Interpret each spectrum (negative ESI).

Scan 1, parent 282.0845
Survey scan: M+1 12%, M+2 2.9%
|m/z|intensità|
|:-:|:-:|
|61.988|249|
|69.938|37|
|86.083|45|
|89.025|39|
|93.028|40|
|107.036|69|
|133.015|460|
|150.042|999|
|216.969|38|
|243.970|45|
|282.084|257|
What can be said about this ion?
The ion is C10H12N5O5-. Retention time: 5.2 min. Energy setting: 35.
Peak assignments: m/z 107.036 C4H3N4-; m/z 150.042 C5H4N5O-; m/z 282.084 C10H12N5O5- (precursor)

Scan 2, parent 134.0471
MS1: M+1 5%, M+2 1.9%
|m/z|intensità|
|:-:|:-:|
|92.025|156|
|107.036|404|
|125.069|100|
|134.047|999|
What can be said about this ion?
Likely formula C5H5N5 ([M-H]-, ion C5H4N5-). Retention time: 5.2 min. Energy setting: 35.
Peak assignments: m/z 92.025 C4H2N3- loss of CH2N2; m/z 107.036 C4H3N4- loss of HCN; m/z 134.047 C5H4N5- (precursor)
Ranked candidates for C5H5N5 [M-H]-: 0.32 Adenine, Nc1nc[nH]c2ncnc1-2; 0.04 1H-Pyrazolo[3,4-d]pyrimidin-4-amine, Nc1ncnc2[nH]ncc12; 0.64 other

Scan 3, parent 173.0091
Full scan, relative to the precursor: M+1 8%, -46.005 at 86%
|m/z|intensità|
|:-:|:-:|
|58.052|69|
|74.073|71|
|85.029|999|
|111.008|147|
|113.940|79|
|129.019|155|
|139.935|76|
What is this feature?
The ion is C6H5O6-. Retention time: 5.2 min. Energy setting: 35.
Peak assignments: m/z 85.029 C4H5O2- loss of C2O4; m/z 111.008 C5H3O3- loss of CH2O3; m/z 129.019 C5H5O4- loss of CO2

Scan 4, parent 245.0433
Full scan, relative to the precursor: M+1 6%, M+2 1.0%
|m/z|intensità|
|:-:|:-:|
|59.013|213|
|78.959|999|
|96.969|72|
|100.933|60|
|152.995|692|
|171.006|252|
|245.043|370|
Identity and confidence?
The ion is C6H14O8P-. Retention time: 5.2 min. Energy setting: 35.
Peak assignments: m/z 59.013 C2H3O2-; m/z 78.959 O3P-; m/z 96.969 H2O4P-; m/z 152.995 C3H6O5P- loss of C3H8O3; m/z 171.006 C3H8O6P- loss of C3H6O2; m/z 245.043 C6H14O8P- (precursor)

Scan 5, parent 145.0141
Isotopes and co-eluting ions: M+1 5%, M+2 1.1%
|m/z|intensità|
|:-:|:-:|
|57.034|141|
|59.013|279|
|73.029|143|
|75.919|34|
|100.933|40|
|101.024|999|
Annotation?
The ion is C5H5O5-. Retention time: 5.2 min. Energy setting: 35.
Peak assignments: m/z 57.034 C3H5O- loss of C2O4; m/z 59.013 C2H3O2- loss of C3H2O3; m/z 73.029 C3H5O2- loss of C2O3; m/z 101.024 C4H5O3- loss of CO2

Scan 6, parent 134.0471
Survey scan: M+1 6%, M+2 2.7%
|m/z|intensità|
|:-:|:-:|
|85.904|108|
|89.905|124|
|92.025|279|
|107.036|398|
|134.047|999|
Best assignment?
Likely formula C5H5N5 ([M-H]-, ion C5H4N5-). Retention time: 5.2 min. Energy setting: 35.
Peak assignments: m/z 92.025 C4H2N3- loss of CH2N2; m/z 107.036 C4H3N4- loss of HCN; m/z 134.047 C5H4N5- (precursor)
Ranked candidates for C5H5N5 [M-H]-: 0.32 Adenine, Nc1nc[nH]c2ncnc1-2; 0.68 other

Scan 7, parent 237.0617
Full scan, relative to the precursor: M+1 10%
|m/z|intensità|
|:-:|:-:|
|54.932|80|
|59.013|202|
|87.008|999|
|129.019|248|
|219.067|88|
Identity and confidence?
The ion is C8H13O8-. Retention time: 5.2 min. Energy setting: 35.
Peak assignments: m/z 59.013 C2H3O2-; m/z 87.008 C3H3O3-; m/z 129.019 C5H5O4-
Ranked candidates for C8H14O8 [M-H]-: 0.31 3-Deoxy-manno-oct-2-ulosonic acid, O=C(O)C1(O)CC(O)C(O)C(C(O)CO)O1; 0.25 O=C(O)C(=O)CC(O)C(O)C(O)C(O)CO; 0.44 other

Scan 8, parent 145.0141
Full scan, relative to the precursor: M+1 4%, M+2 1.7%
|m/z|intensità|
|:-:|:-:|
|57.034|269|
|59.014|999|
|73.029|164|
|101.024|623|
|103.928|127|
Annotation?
Likely formula C5H6O5 ([M-H]-, ion C5H5O5-). Retention time: 5.3 min. Energy setting: 35.
Peak assignments: m/z 57.034 C3H5O- loss of C2O4; m/z 59.014 C2H3O2- loss of C3H2O3; m/z 73.029 C3H5O2- loss of C2O3; m/z 101.024 C4H5O3- loss of CO2

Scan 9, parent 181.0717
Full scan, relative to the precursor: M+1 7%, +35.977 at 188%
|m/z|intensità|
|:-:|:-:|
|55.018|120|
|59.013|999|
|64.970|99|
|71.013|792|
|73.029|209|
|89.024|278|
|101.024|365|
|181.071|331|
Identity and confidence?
Tentative: Mannitol (C6H14O6, [M-H]-), OCC(O)C(O)C(O)C(O)CO, or a close isomer. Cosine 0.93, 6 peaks. Retention time: 5.4 min. Energy setting: 35.
Peak assignments: m/z 55.018 C3H3O-; m/z 59.013 C2H3O2-; m/z 71.013 C3H3O2-; m/z 73.029 C3H5O2-; m/z 89.024 C3H5O3- loss of C3H8O3; m/z 101.024 C4H5O3- loss of C2H8O3; m/z 181.071 C6H13O6- (precursor)

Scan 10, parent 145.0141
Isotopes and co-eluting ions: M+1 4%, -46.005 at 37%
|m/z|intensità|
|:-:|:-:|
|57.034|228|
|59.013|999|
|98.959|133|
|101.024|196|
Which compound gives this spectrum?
The ion is C5H5O5-. Retention time: 5.4 min. Energy setting: 35.
Peak assignments: m/z 57.034 C3H5O- loss of C2O4; m/z 59.013 C2H3O2- loss of C3H2O3; m/z 101.024 C4H5O3- loss of CO2

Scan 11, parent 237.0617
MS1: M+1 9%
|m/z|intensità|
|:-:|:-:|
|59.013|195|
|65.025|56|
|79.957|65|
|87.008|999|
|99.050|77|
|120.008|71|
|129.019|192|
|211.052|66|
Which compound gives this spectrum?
Likely formula C8H14O8 ([M-H]-, ion C8H13O8-). Retention time: 5.4 min. Energy setting: 35.
Peak assignments: m/z 59.013 C2H3O2-; m/z 65.025 CH5O3-; m/z 87.008 C3H3O3-; m/z 129.019 C5H5O4-
Ranked candidates for C8H14O8 [M-H]-: 0.52 O=C(O)C(=O)CC(O)C(O)C(O)C(O)CO; 0.26 3-Deoxy-manno-oct-2-ulosonic acid, O=C(O)C1(O)CC(O)C(O)C(C(O)CO)O1; 0.22 other

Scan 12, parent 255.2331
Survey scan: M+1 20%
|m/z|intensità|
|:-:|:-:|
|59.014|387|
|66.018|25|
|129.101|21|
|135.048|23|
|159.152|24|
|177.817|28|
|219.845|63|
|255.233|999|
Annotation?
Likely formula C16H32O2 ([M-H]-, ion C16H31O2-). Retention time: 5.5 min. Energy setting: 35.
Peak assignments: m/z 59.014 C2H3O2-; m/z 255.233 C16H31O2- (precursor)
Ranked candidates for C16H32O2 [M-H]-: 0.14 Tetradecyl acetate, CCCCCCCCCCCCCCOC(C)=O; 0.05 tetradecan-2-yl acetate, CCCCCCCCCCCCC(C)OC(C)=O; 0.03 tetradecan-7-yl acetate, CCCCCCCC(CCCCCC)OC(C)=O; 0.03 tetradecan-6-yl acetate, CCCCCCCCC(CCCCC)OC(C)=O; 0.75 other

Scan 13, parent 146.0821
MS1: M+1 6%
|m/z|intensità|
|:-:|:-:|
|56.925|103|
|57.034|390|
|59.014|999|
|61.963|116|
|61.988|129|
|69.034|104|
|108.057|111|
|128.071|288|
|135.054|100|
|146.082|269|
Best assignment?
Tentative composition C6H12NO3-. Retention time: 5.6 min. Energy setting: 35.
Peak assignments: m/z 57.034 C3H5O- loss of C3H7NO2; m/z 59.014 C2H3O2- loss of C4H9NO; m/z 69.034 C4H5O- loss of C2H7NO2; m/z 128.071 C6H10NO2- loss of H2O; m/z 146.082 C6H12NO3- (precursor)

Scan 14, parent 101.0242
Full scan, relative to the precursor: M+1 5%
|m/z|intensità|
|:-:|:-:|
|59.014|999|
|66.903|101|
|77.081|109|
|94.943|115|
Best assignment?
The ion is C4H5O3-. Possibly formed in the source. Retention time: 5.6 min. Energy setting: 35.
Peak assignments: m/z 59.014 C2H3O2- loss of C2H2O

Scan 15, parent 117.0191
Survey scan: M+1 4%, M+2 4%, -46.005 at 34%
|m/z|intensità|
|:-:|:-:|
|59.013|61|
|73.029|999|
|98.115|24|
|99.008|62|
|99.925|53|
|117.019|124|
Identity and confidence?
The ion is C4H5O4-. Retention time: 5.6 min. Energy setting: 35.
Peak assignments: m/z 59.013 C2H3O2- loss of C2H2O2; m/z 73.029 C3H5O2- loss of CO2; m/z 99.008 C4H3O3- loss of H2O; m/z 117.019 C4H5O4- (precursor)

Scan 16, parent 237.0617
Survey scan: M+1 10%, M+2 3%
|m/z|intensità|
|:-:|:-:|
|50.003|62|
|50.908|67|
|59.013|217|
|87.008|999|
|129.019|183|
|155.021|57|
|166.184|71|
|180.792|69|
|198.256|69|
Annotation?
The ion is C8H13O8-. Retention time: 5.6 min. Energy setting: 35.
Peak assignments: m/z 59.013 C2H3O2-; m/z 87.008 C3H3O3-; m/z 129.019 C5H5O4-
Ranked candidates for C8H14O8 [M-H]-: 0.31 3-Deoxy-manno-oct-2-ulosonic acid, O=C(O)C1(O)CC(O)C(O)C(C(O)CO)O1; 0.25 O=C(O)C(=O)CC(O)C(O)C(O)C(O)CO; 0.44 other

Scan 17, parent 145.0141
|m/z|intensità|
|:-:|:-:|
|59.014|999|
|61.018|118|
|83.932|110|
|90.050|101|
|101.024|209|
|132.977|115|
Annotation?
The ion is C5H5O5-. Retention time: 5.6 min. Energy setting: 35.
Peak assignments: m/z 59.014 C2H3O2- loss of C3H2O3; m/z 101.024 C4H5O3- loss of CO2

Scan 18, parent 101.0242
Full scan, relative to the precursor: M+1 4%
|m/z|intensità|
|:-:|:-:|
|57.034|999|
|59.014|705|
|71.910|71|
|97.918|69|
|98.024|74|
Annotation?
The ion is C4H5O3-. Retention time: 5.7 min. Energy setting: 35.
Peak assignments: m/z 57.034 C3H5O- loss of CO2; m/z 59.014 C2H3O2- loss of C2H2O

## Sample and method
Organism: Vibrio cholerae
Mass spectrometer: Thermo Fusion Orbitrap
Study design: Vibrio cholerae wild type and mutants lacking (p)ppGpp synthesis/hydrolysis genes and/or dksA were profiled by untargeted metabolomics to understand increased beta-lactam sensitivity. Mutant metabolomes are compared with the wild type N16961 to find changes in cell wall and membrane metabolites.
Method: hilic neg
Genotype: wild type
Strain: N16961 background
Material: bacterial cells
Dataset: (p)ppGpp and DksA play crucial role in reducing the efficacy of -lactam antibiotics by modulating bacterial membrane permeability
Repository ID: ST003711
